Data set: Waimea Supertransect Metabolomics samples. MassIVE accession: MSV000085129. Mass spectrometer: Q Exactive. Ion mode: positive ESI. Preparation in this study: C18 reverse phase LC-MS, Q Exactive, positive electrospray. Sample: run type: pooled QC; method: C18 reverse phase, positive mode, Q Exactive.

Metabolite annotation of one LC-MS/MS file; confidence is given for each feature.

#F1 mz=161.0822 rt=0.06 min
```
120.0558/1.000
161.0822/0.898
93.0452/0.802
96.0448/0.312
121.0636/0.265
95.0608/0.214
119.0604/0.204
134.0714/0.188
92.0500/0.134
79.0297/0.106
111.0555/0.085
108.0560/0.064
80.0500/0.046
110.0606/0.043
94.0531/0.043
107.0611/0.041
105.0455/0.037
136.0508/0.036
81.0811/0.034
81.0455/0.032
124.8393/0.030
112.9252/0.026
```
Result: The ion is C8H9N4+.
Peaks: 161.0822 = C8H9N4+ (precursor) | 134.0714 = C7H8N3+ | 121.0636 = C6H7N3+• | 120.0558 = C6H6N3+ | 119.0604 = C7H7N2+ | 108.0560 = C5H6N3+ | 107.0611 = C6H7N2+ | 95.0608 = C5H7N2+ | 93.0452 = C5H5N2+ | 92.0500 = C6H6N+ | 80.0500 = C5H6N+ | 79.0297 = C4H3N2+

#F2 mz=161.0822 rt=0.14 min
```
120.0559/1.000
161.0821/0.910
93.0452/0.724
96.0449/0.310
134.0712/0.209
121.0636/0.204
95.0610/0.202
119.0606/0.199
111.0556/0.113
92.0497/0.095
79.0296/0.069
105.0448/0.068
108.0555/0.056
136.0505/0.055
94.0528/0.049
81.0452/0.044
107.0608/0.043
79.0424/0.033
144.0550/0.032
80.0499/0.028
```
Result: The ion is C8H9N4+.
Peaks: 161.0821 = C8H9N4+ (precursor) | 134.0712 = C7H8N3+ | 121.0636 = C6H7N3+• | 120.0559 = C6H6N3+ | 119.0606 = C7H7N2+ | 108.0555 = C5H6N3+ | 107.0608 = C6H7N2+ | 105.0448 = C6H5N2+ | 95.0610 = C5H7N2+ | 93.0452 = C5H5N2+ | 92.0497 = C6H6N+ | 81.0452 = C4H5N2+ | 79.0296 = C4H3N2+

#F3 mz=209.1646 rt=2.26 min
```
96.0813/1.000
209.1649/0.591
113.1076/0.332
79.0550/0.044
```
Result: Tentative composition C12H21N2O+.
Peaks: 209.1649 = C12H21N2O+ (precursor) | 113.1076 = C6H13N2+ | 96.0813 = C6H10N+ | 79.0550 = C6H7+

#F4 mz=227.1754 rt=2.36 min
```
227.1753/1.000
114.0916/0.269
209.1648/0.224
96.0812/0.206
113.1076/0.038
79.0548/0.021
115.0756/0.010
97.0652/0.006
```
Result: The ion is C12H23N2O2+.
Peaks: 227.1753 = C12H23N2O2+ (precursor) | 209.1648 = C12H21N2O+ | 114.0916 = C6H12NO+ | 113.1076 = C6H13N2+ | 96.0812 = C6H10N+ | 79.0548 = C6H7+

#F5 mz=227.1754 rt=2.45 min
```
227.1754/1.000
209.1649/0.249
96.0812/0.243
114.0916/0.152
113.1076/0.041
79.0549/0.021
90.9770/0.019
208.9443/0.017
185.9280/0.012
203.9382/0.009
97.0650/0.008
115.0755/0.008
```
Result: The ion is C12H23N2O2+.
Peaks: 227.1754 = C12H23N2O2+ (precursor) | 209.1649 = C12H21N2O+ | 114.0916 = C6H12NO+ | 113.1076 = C6H13N2+ | 96.0812 = C6H10N+ | 79.0549 = C6H7+
